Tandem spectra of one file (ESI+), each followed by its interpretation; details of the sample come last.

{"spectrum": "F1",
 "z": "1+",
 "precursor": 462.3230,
 "msms": [[337.2560, 100, "C24H33O+"], [90.0536, 78], [355.2682, 50, "C24H35O2+"], [444.3109, 47, "C27H42NO4+ (loss of H2O)"], [319.2460, 45], [161.1341, 44, "C12H17+"], [426.3030, 39, "C27H40NO3+ (loss of 2 H2O)"], [159.1185, 35, "C12H15+"], [199.1499, 28, "C15H19+"], [338.2570, 25]]}
Result: Likely formula C27H43NO5 ([M+H]+, ion C27H44NO5+). Confidence 0.79. Retention 275 s.

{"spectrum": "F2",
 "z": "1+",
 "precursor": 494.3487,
 "msms": [[120.0656, 100, "C4H10NO3+"], [339.2679, 76], [147.1188, 50, "C11H15+"], [321.2587, 50], [102.0543, 35, "C4H8NO2+"], [201.1678, 34], [133.1021, 29, "C10H13+"], [161.1345, 29, "C12H17+"], [149.1325, 24, "C11H17+"], [211.1504, 24, "C16H19+"]]}
Result: [M+H]+ of C28H47NO6: Thr-DCA, CC(O)C(NC(=O)CCC(C)C1CCC2C3CCC4CC(O)CCC4(C)C3CC(O)C12C)C(=O)O, or an isomer much like it. Confidence 0.91. Retention 277 s.
Possible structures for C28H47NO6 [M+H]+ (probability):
0.10 Thr-DCA, CC(O)C(NC(=O)CCC(C)C1CCC2C3CCC4CC(O)CCC4(C)C3CC(O)C12C)C(=O)O
0.03 CC(CCC(=O)NC(CCO)C(=O)O)C1CCC2C3CCC4CC(O)CCC4(C)C3CC(O)C12C (in silico)
0.87 something else

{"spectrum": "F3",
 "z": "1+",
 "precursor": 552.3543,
 "msms": [[144.0667, 100, "C6H10NO3+"], [162.0783, 87, "C6H12NO4+"], [337.2548, 30], [498.3261, 14, "C30H44NO5+ (loss of 3 H2O)"], [84.0422, 12], [355.2584, 11], [145.0717, 10], [338.2635, 9], [185.1320, 8, "C14H17+"], [319.2411, 7]]}
Result: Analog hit: Glu-aMCA | CC(CCC(=O)NC(CCC(=O)O)C(=O)O)C1CCC2C3C(O)C(O)C4CC(O)CCC4(C)C3CCC12C | [M+H]+ | delta +14.0157 | +CH2. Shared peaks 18, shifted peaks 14. Likely C30H49NO8, observed as [M+H]+. Reads as one more CH2 (methylated form or homolog). The formula is firmer than the structure. Retention 280 s.

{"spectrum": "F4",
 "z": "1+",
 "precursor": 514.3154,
 "msms": [[514.3151, 100, "C28H45NNaO6+ (precursor)"], [413.2679, 16], [431.2791, 8], [414.2760, 7], [496.3011, 6, "C28H43NNaO5+ (loss of H2O)"], [470.3257, 4, "C27H45NNaO4+ (loss of CO2)"], [124.0374, 3, "C4H7NNaO2+"], [432.2802, 3], [486.2929, 3], [497.3051, 3]]}
Result: Tentative composition C28H45NNaO6+. Confidence 0.75. Retention 283 s.

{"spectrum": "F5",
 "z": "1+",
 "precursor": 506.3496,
 "msms": [[116.0705, 100, "C5H10NO2+"], [470.3284, 19, "C29H44NO4+ (loss of 2 H2O)"], [452.3196, 14, "C29H42NO3+ (loss of 3 H2O)"], [133.0629, 13], [147.1205, 10], [471.3294, 9], [339.2694, 9], [337.2534, 9], [117.0731, 8], [161.1345, 8, "C12H17+"]]}
Result: [M+H]+ of C29H47NO6. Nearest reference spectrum Pro-gMCA, CC(CCC(=O)N1CCCC1C(=O)O)C1CCC2C3C(O)C(O)C4CC(O)CCC4(C)C3CCC12C; the fit is partial, so an isomer is as likely. Retention 293 s.

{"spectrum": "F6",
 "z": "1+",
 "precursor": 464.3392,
 "msms": [[339.2690, 100, "C24H35O+"], [90.0543, 94, "C3H8NO2+"], [161.1363, 76], [321.2608, 63, "C24H33+"], [428.3134, 60], [175.1510, 48, "C13H19+"], [429.3195, 45], [340.2721, 43], [147.1147, 36], [133.1006, 35, "C10H13+"]]}
Result: Likely formula C27H45NO5 ([M+H]+, ion C27H46NO5+). Confidence 0.90. Retention 294 s.

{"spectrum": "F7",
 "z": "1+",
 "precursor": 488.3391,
 "msms": [[116.0707, 100, "C5H10NO2+"], [470.3235, 21], [337.2550, 19, "C24H33O+"], [471.3324, 18], [452.3182, 12, "C29H42NO3+ (loss of 2 H2O)"], [117.0746, 11], [198.1104, 10], [486.3184, 10], [159.1192, 7, "C12H15+"], [453.3189, 6]]}
Result: Ion formula C29H46NO5+; adduct and structure open. Confidence 0.99. Retention 297 s.

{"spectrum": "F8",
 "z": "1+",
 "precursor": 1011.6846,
 "msms": [[470.3279, 100, "C29H44NO4+"], [488.3376, 39], [471.3303, 32], [506.3489, 26], [452.3174, 21, "C29H42NO3+"], [489.3409, 14], [116.0706, 13, "C5H10NO2+"], [507.3528, 8], [453.3234, 6], [472.3354, 5]]}
Result: Tentative composition C58H95N2O12+. Likely class: Steroids and steroid derivatives. Confidence 0.81. Retention 298 s.

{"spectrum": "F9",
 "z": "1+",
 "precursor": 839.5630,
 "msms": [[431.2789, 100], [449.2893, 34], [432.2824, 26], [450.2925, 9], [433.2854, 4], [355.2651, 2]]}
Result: Ion formula C48H80NaO10+; adduct and structure open. Likely class: Steroids and steroid derivatives. Confidence 1.00. Retention 303 s.

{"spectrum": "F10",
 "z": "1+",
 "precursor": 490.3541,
 "msms": [[118.0869, 100, "C5H12NO2+"], [337.2555, 53], [319.2437, 29], [355.2679, 28, "C24H35O2+"], [159.1173, 19, "C12H15+"], [252.1887, 18], [185.1315, 16, "C14H17+"], [215.1802, 16, "C16H23+"], [199.1492, 15, "C15H19+"], [431.2752, 15]]}
Result: Ion formula C29H48NO5+; adduct and structure open. Likely class: Steroids and steroid derivatives. Confidence 1.00. Retention 305 s.

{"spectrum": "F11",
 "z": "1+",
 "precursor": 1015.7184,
 "msms": [[472.3436, 100, "C29H46NO4+"], [473.3461, 28], [454.3340, 26, "C29H44NO3+"], [490.3527, 24], [118.0870, 21, "C5H12NO2+"], [337.2549, 10, "C24H33O+"], [504.3170, 10], [508.3640, 9], [455.3372, 8], [491.3560, 7]]}
Result: Ion formula C58H99N2O12+; adduct and structure open. Likely class: Steroids and steroid derivatives. Confidence 0.96. Retention 305 s.
Possible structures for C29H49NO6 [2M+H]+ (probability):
0.11 Val-gMCA, CC(C)C(NC(=O)CCC(C)C1CCC2C3C(O)C(O)C4CC(O)CCC4(C)C3CCC12C)C(=O)O (in silico)
0.89 something else

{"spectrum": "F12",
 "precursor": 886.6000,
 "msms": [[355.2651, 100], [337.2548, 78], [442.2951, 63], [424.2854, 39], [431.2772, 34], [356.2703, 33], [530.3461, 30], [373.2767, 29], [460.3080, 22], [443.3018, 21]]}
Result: Not annotated. Retention 306 s.

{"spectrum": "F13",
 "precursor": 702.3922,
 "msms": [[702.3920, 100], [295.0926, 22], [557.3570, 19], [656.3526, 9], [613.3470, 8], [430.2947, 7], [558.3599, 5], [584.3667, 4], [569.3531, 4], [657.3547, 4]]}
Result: Not annotated. Retention 311 s.

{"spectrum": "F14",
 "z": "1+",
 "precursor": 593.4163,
 "msms": [[557.3948, 100, "C33H53N2O5+ (loss of 2 H2O)"], [511.3542, 92, "C31H47N2O4+ (loss of C2H10O3)"], [219.1373, 83], [84.0790, 67], [173.0936, 54, "C7H13N2O3+"], [558.3955, 44], [339.2700, 44, "C24H35O+"], [161.1344, 34, "C12H17+"], [321.2584, 33], [512.3580, 32]]}
Result: Likely formula C33H56N2O7 ([M+H]+, ion C33H57N2O7+). Confidence 0.94. Retention 312 s.

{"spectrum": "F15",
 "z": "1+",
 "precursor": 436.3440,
 "msms": [[382.3146, 100, "C26H40NO+ (loss of 3 H2O)"], [128.1089, 65, "C7H14NO+"], [400.3239, 55, "C26H42NO2+ (loss of 2 H2O)"], [383.3105, 41], [147.1171, 35, "C11H15+"], [222.1905, 31], [159.1188, 29, "C12H15+"], [173.1356, 29], [401.3300, 28], [161.1333, 27, "C12H17+"]]}
Result: Likely formula C26H45NO4 ([M+H]+, ion C26H46NO4+). Likely class: Steroids and steroid derivatives. Confidence 0.92. Retention 312 s.
Possible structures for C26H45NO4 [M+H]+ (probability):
0.19 CC(CCC(=O)N(C)C)C1CCC2C3C(O)C(O)C4CC(O)CCC4(C)C3CCC12C (in silico)
0.07 CCNC(=O)CCC(C)C1CCC2C3C(O)C(O)C4CC(O)CCC4(C)C3CCC12C
0.04 CC(CCC(=O)OCCN)C1CCC2C3CC(O)C4CC(O)CCC4(C)C3CCC12C
0.70 something else

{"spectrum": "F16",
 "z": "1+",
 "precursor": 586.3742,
 "msms": [[196.0986, 100, "C10H14NO3+"], [136.0768, 64, "C8H10NO+"], [179.0719, 47, "C10H11O3+"], [337.2554, 24, "C24H33O+"], [137.0612, 20, "C8H9O2+"], [197.1015, 18], [161.1346, 12, "C12H17+"], [355.2673, 9, "C24H35O2+"], [457.3182, 8], [199.1492, 7, "C15H19+"]]}
Result: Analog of Tyr-aMCA (CC(CCC(=O)NC(Cc1ccc(O)cc1)C(=O)O)C1CCC2C3C(O)C(O)C4CC(O)CCC4(C)C3CCC12C); mass difference +14.0157, +CH2. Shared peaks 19, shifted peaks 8. Formula C34H51NO7, [M+H]+. The scaffold is a hypothesis. Retention 315 s.

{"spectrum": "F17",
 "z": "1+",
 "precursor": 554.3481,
 "msms": [[182.0827, 100, "C9H12NO3+"], [136.0753, 92, "C8H10NO+"], [165.0573, 68, "C9H9O3+"], [120.0796, 17], [137.0800, 13], [166.0894, 12], [355.2681, 12, "C24H35O2+"], [147.0427, 8], [123.0434, 7, "C7H7O2+"], [288.1197, 7]]}
Result: Ion formula C33H48NO6+; adduct and structure open. Confidence 1.00. Retention 317 s.

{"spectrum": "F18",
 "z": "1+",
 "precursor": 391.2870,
 "msms": [[355.2666, 100, "C24H35O2+ (loss of 2 H2O)"], [159.1184, 84, "C12H15+"], [105.0697, 49, "C8H9+"], [133.1021, 39, "C10H13+"], [145.1018, 32, "C11H13+"], [135.1167, 28, "C10H15+"], [81.0677, 27], [337.2579, 26, "C24H33O+ (loss of 3 H2O)"], [131.0854, 23, "C10H11+"], [373.2762, 23, "C24H37O3+ (loss of H2O)"]]}
Result: Likely formula C24H38O4 ([M+H]+, ion C24H39O4+). Confidence 0.80. Retention 334 s.
Possible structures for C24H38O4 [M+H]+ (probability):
0.09 CC(CCC(=O)O)C1CCC2C3CC(=O)C4CC(O)CCC4(C)C3CCC12C
0.05 3beta,7beta-Dihydroxychol-5-en-24-oic Acid, CC(CCC(=O)O)C1CCC2C3C(O)C=C4CC(O)CCC4(C)C3CCC12C
0.86 something else

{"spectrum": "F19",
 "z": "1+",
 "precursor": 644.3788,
 "msms": [[254.1047, 100, "C12H16NO5+"], [208.0995, 61, "C11H14NO3+"], [256.1313, 38], [337.2568, 30], [182.0956, 17, "C13H12N+"], [319.2447, 14, "C24H31+"], [209.1017, 13], [255.1105, 12], [110.0721, 11], [355.2666, 9, "C24H35O2+"]]}
Result: Formula only (level 4): C36H53NO9, [M+H]+. Retention 335 s.

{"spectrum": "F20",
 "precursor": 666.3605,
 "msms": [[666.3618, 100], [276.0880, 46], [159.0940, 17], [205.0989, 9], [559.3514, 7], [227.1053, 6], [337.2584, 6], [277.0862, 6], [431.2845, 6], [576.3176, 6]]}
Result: Not annotated. Retention 337 s.

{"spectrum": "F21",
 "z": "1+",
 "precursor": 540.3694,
 "msms": [[166.0878, 100, "C9H12NO2+"], [120.0813, 68, "C8H10N+"], [321.2603, 38, "C24H33+"], [339.2712, 34, "C24H35O+"], [504.3497, 25, "C33H46NO3+ (loss of 2 H2O)"], [322.2639, 16], [167.0909, 15], [201.1664, 14, "C15H21+"], [161.1339, 13, "C12H17+"], [340.2755, 11]]}
Result: [M+H]+ of C33H49NO5: Phe-DCA, CC(CCC(=O)NC(Cc1ccccc1)C(=O)O)C1CCC2C3CCC4CC(O)CCC4(C)C3CC(O)C12C, or an isomer much like it. Confidence 0.95. Retention 344 s.
Possible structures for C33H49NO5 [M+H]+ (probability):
0.35 Phe-DCA, CC(CCC(=O)NC(Cc1ccccc1)C(=O)O)C1CCC2C3CCC4CC(O)CCC4(C)C3CC(O)C12C
0.04 Phenylalanine conjugated chenodeoxycholic acid, CC(CCC(=O)NC(Cc1ccccc1)C(=O)O)C1CCC2C3C(O)CC4CC(O)CCC4(C)C3CCC12C
0.61 something else

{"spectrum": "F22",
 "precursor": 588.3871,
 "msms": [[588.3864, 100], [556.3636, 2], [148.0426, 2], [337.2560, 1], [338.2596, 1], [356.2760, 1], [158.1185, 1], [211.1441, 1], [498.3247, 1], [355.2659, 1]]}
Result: Unassigned. Retention 354 s.

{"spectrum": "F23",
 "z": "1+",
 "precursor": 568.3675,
 "msms": [[178.0918, 100, "C7H16NO2S+"], [104.0519, 56, "C4H10NS+"], [161.0645, 27, "C7H13O2S+"], [337.2541, 18, "C21H37OS+"], [179.0944, 13], [159.1178, 10, "C12H15+"], [319.2503, 9], [338.2575, 9], [484.3405, 9], [502.3576, 8]]}
Result: Level 3: related to the [M+H]+ ion of Met-bMCA, CSCCC(NC(=O)CCC(C)C1CCC2C3C(O)C(O)C4CC(O)CCC4(C)C3CCC12C)C(=O)O, with +C2H4 (+28.0313 Da). 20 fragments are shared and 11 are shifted. That gives C31H53NO6S ([M+H]+). The link is tentative. Retention 355 s.

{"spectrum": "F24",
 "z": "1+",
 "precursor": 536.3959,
 "msms": [[146.1186, 100, "C7H16NO2+"], [86.0954, 53, "C5H12N+"], [337.2547, 29], [147.1215, 16], [161.1339, 10, "C12H17+"], [319.2425, 10], [355.2643, 10], [150.0609, 10], [159.1181, 9, "C12H15+"], [173.1349, 8, "C13H17+"]]}
Result: Level 3: related to the [M+H]+ ion of Ile/Leu-gMCA, CCC(C)C(NC(=O)CCC(C)C1CCC2C3C(O)C(O)C4CC(O)CCC4(C)C3CCC12C)C(=O)O, with +CH2 (+14.0157 Da). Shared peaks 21, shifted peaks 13. Formula C31H53NO6, [M+H]+. Probably one more CH2 (methylated form or homolog); the site is not known. The link is tentative. Retention 359 s.

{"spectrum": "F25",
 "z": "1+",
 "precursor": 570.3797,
 "msms": [[180.1037, 100, "C10H14NO2+"], [120.0814, 57, "C8H10N+"], [337.2524, 16, "C24H33O+"], [181.1074, 14], [121.0842, 6], [355.2629, 6, "C24H35O2+"], [319.2487, 5, "C17H35O5+"], [163.0774, 5, "C10H11O2+"], [173.1340, 5, "C13H17+"], [270.2003, 4]]}
Result: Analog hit: Phe-gMCA | CC(CCC(=O)NC(Cc1ccccc1)C(=O)O)C1CCC2C3C(O)C(O)C4CC(O)CCC4(C)C3CCC12C | [M+H]+ | delta +14.0157 | +CH2. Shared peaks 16, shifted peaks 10. Ion C34H52NO6+, neutral C34H51NO6. Suggests one more CH2 (methylated form or homolog). The formula is firmer than the structure. Retention 361 s.

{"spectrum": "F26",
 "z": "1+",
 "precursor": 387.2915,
 "msms": [[161.1346, 100, "C12H17+"], [159.1173, 81, "C12H15+"], [369.2814, 73, "C25H37O2+ (loss of H2O)"], [147.1187, 64, "C11H15+"], [173.1336, 58, "C13H17+"], [213.1674, 51], [135.1169, 51, "C10H15+"], [105.0690, 38, "C8H9+"], [175.1494, 37, "C13H19+"], [109.1013, 36, "C8H13+"]]}
Result: Ion formula C25H39O3+; adduct and structure open. Confidence 1.00. Retention 362 s.

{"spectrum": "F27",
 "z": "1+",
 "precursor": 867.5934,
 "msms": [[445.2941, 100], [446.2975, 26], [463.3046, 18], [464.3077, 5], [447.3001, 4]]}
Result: Ion formula C50H84NaO10+; adduct and structure open. Confidence 1.00. Retention 364 s.

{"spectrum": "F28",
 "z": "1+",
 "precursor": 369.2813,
 "msms": [[159.1174, 100, "C12H15+"], [369.2817, 74, "C25H37O2+ (precursor)"], [161.1335, 45, "C12H17+"], [147.1183, 43, "C11H15+"], [173.1351, 34, "C13H17+"], [213.1661, 33, "C16H21+"], [133.1006, 31, "C10H13+"], [131.0864, 31, "C10H11+"], [185.1348, 29, "C14H17+"], [145.1020, 27, "C11H13+"]]}
Result: Ion formula C25H37O2+; adduct and structure open. Confidence 1.00. Co-elutes with F26, which gives this ion as a fragment: possibly formed in the source. Retention 365 s.

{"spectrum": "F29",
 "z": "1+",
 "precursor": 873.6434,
 "msms": [[383.2962, 100, "C26H39O2+"], [401.3069, 92, "C26H41O3+"], [337.2546, 37, "C24H33O+"], [355.2643, 22, "C24H35O2+"], [402.3106, 22], [437.1958, 21], [384.3037, 19], [339.2703, 11, "C24H35O+"], [159.1185, 8, "C12H15+"], [419.3143, 7, "C26H43O4+"]]}
Result: Ion formula C52H89O10+; adduct and structure open. Confidence 0.99. Retention 381 s.
Possible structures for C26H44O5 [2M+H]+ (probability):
0.30 CCOC(=O)CCC(C)C1CCC2C3C(O)C(O)C4CC(O)CCC4(C)C3CCC12C
0.70 something else

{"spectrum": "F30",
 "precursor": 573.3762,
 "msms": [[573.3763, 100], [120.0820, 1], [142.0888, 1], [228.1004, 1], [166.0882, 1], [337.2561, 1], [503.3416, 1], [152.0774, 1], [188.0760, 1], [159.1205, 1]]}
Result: Not annotated. Retention 390 s.

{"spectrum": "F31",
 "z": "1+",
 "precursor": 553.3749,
 "msms": [[355.2661, 100], [337.2550, 74], [373.2757, 39, "C24H37O3+"], [319.2441, 30], [161.1347, 29, "C12H17+"], [338.2579, 28], [159.1186, 28, "C12H15+"], [427.3214, 26, "C28H43O3+"], [356.2700, 24], [147.1171, 14, "C11H15+"]]}
Result: Formula C31H52O8 ([M+H]+), rings plus double bonds: 6. No structure assigned. Retention 390 s.

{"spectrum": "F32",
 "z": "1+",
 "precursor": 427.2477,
 "msms": [[427.2482, 100, "C24H36NaO5+ (precursor)"], [167.1055, 35, "C8H16NaO2+"], [189.0181, 27], [315.1242, 25, "C16H20NaO5+"], [301.1422, 16], [316.1208, 6], [168.1093, 4], [109.1022, 4, "C8H13+"], [171.0074, 3], [302.1528, 3]]}
Result: Likely formula C24H36O5 ([M+Na]+, ion C24H36NaO5+). Confidence 0.93. Retention 414 s.
Possible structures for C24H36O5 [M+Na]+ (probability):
0.08 CCCCC(CC)COC(=O)c1ccccc1C(=O)OCC(CC)CCC(C)=O (in silico)
0.05 2-O-octanoyl 1-O-octyl benzene-1,2-dicarboxylate, CCCCCCCCOC(=O)c1ccccc1C(=O)OC(=O)CCCCCCC
0.87 something else

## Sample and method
Acquired on: maXis
Sample metadata: material: synthetic conjugated bile acid mixture (bile acids CA, CDCA, DCA, HDCA, UDCA, muricholic acids with amino acids); run type: standard; method: maXis Q-ToF LC-MS/MS
Study: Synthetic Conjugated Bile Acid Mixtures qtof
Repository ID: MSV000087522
